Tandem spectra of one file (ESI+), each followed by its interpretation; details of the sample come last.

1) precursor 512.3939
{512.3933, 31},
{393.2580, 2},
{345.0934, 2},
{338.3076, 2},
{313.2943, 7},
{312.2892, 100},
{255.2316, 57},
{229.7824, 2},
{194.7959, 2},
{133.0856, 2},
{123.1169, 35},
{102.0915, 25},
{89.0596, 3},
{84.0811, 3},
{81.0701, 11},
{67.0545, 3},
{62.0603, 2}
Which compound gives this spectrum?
Tentative composition C29H54NO6+. Estimated probability 0.77. Retention 402 s.
Peaks: 81.0701 C6H9+ | 102.0915 C5H12NO+ | 123.1169 C9H15+ | 255.2316 C16H31O2+ | 312.2892 C19H38NO2+ | 512.3933 C29H54NO6+ (precursor)

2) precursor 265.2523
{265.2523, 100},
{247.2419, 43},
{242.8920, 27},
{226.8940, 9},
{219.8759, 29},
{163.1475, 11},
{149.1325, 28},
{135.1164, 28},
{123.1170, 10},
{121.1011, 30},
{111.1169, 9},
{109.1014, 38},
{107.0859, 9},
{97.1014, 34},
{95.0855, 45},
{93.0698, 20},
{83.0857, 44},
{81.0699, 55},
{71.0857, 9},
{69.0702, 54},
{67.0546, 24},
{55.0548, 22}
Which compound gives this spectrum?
Ion formula C18H33O+; adduct and structure open. Estimated probability 1.00. Retention 408 s.
Peaks: 55.0548 C4H7+ | 67.0546 C5H7+ (loss of C13H26O) | 69.0702 C5H9+ (loss of C13H24O) | 71.0857 C5H11+ (loss of C13H22O) | 81.0699 C6H9+ (loss of C12H24O) | 83.0857 C6H11+ (loss of C12H22O) | 93.0698 C7H9+ (loss of C11H24O) | 95.0855 C7H11+ (loss of C11H22O) | 97.1014 C7H13+ (loss of C11H20O) | 107.0859 C8H11+ (loss of C10H22O) | 109.1014 C8H13+ (loss of C10H20O) | 111.1169 C8H15+ (loss of C10H18O) | 121.1011 C9H13+ (loss of C9H20O) | 123.1170 C9H15+ (loss of C9H18O) | 135.1164 C10H15+ (loss of C8H18O) | 149.1325 C11H17+ (loss of C7H16O) | 163.1475 C12H19+ (loss of C6H14O) | 247.2419 C18H31+ (loss of H2O) | 265.2523 C18H33O+ (precursor)

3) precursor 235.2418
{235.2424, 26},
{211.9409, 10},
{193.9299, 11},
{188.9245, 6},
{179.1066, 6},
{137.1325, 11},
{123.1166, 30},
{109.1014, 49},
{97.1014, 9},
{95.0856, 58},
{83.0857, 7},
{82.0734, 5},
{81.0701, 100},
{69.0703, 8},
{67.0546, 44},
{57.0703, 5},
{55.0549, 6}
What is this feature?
Ion formula C17H31+; adduct and structure open. Estimated probability 1.00. Retention 424 s.
Peaks: 55.0549 C4H7+ (loss of C13H24) | 57.0703 C4H9+ (loss of C13H22) | 67.0546 C5H7+ (loss of C12H24) | 69.0703 C5H9+ (loss of C12H22) | 81.0701 C6H9+ (loss of C11H22) | 83.0857 C6H11+ (loss of C11H20) | 95.0856 C7H11+ (loss of C10H20) | 97.1014 C7H13+ (loss of C10H18) | 109.1014 C8H13+ (loss of C9H18) | 123.1166 C9H15+ (loss of C8H16) | 137.1325 C10H17+ (loss of C7H14) | 235.2424 C17H31+ (precursor)
Chance of each structure: heptadeca-8,10-dien-7-ol, CCCCCCC=CC=CC(O)CCCCCC as [M+H-H2O]+: 0.14 | heptadeca-9,11-dien-8-ol, CCCCCC=CC=CC(O)CCCCCCC as [M+H-H2O]+: 0.14 | heptadeca-7,9-dien-6-ol, CCCCCCCC=CC=CC(O)CCCCC as [M+H-H2O]+: 0.13 | 3Z,6Z,9Z-Heptadecatriene, CCC=CCC=CCC=CCCCCCCC as [M+H]+: 0.08 | not listed: 0.51

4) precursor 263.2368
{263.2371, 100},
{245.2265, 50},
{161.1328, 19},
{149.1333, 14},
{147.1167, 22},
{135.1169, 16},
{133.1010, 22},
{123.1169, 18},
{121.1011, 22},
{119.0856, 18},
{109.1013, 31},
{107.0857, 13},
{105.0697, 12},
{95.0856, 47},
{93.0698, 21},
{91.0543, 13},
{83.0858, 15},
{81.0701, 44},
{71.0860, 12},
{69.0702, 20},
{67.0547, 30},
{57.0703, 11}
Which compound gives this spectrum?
Ion formula C18H31O+; adduct and structure open. Class: Fatty Acyls. Estimated probability 1.00. Retention 435 s.
Peaks: 57.0703 C4H9+ | 67.0547 C5H7+ (loss of C13H24O) | 69.0702 C5H9+ (loss of C13H22O) | 71.0860 C5H11+ (loss of C13H20O) | 81.0701 C6H9+ (loss of C12H22O) | 83.0858 C6H11+ (loss of C12H20O) | 91.0543 C7H7+ (loss of C11H24O) | 93.0698 C7H9+ (loss of C11H22O) | 95.0856 C7H11+ (loss of C11H20O) | 105.0697 C8H9+ (loss of C10H22O) | 107.0857 C8H11+ (loss of C10H20O) | 109.1013 C8H13+ (loss of C10H18O) | 119.0856 C9H11+ (loss of C9H20O) | 121.1011 C9H13+ (loss of C9H18O) | 123.1169 C9H15+ (loss of C9H16O) | 133.1010 C10H13+ (loss of C8H18O) | 135.1169 C10H15+ (loss of C8H16O) | 147.1167 C11H15+ (loss of C7H16O) | 149.1333 C11H17+ (loss of C7H14O) | 161.1328 C12H17+ (loss of C6H14O) | 245.2265 C18H29+ (loss of H2O) | 263.2371 C18H31O+ (precursor)

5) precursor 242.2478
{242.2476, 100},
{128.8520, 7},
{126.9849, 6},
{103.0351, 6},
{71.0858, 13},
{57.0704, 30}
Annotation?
Ion formula C15H32NO+; adduct and structure open. Estimated probability 0.98. Retention 450 s.
Peaks: 57.0704 C4H9+ (loss of C11H23NO) | 71.0858 C5H11+ (loss of C10H21NO) | 242.2476 C15H32NO+ (precursor)

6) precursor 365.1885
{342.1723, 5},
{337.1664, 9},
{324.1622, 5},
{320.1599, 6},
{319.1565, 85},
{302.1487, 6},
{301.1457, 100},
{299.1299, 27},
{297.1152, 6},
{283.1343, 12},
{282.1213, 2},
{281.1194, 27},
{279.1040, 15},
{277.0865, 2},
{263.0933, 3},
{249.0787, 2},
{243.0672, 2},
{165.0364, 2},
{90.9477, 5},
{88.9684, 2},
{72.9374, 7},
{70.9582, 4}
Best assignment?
Unassigned. Retention 452 s.

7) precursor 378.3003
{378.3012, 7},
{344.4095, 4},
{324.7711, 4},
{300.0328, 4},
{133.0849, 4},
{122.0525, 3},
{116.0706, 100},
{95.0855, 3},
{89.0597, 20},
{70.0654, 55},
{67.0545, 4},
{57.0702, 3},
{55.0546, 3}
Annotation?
Ion formula C23H40NO3+; adduct and structure open. Estimated probability 1.00. Retention 454 s.
Peaks: 67.0545 C5H7+ | 70.0654 C4H8N+ | 116.0706 C5H10NO2+ | 378.3012 C23H40NO3+ (precursor)

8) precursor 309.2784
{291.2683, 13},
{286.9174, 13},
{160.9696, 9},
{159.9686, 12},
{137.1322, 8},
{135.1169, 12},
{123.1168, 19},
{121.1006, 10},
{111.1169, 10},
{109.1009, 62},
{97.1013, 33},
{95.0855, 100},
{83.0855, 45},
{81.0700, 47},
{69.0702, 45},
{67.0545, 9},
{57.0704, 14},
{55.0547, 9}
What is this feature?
Ion formula C20H37O2+; adduct and structure open. Estimated probability 1.00. Retention 460 s.
Peaks: 55.0547 C4H7+ | 57.0704 C4H9+ | 67.0545 C5H7+ | 69.0702 C5H9+ | 81.0700 C6H9+ | 83.0855 C6H11+ | 95.0855 C7H11+ | 97.1013 C7H13+ | 109.1009 C8H13+ | 111.1169 C8H15+ (loss of C12H22O2) | 121.1006 C9H13+ (loss of C11H24O2) | 123.1168 C9H15+ (loss of C11H22O2) | 135.1169 C10H15+ (loss of C10H22O2) | 137.1322 C10H17+ (loss of C10H20O2) | 291.2683 C20H35O+ (loss of H2O)

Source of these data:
Organism: Rattus norvegicus
Instrument: Q Exactive
Preparation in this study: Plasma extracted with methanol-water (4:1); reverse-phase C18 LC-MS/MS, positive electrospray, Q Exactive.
Run details: latitude and longitude as deposited: 40.10 N, 102.50 W; light cycle: circadian disruption; treatment: control diet; strain: Sprague-Dawley; extract: methanol-water (4:1); method: C18 reverse phase, positive mode, Q Exactive; time: day 60; material: blood plasma
Project: ONR Primary - Rat - plasma
Tags: GNPS, ONR, sleep, metabolomics
Repository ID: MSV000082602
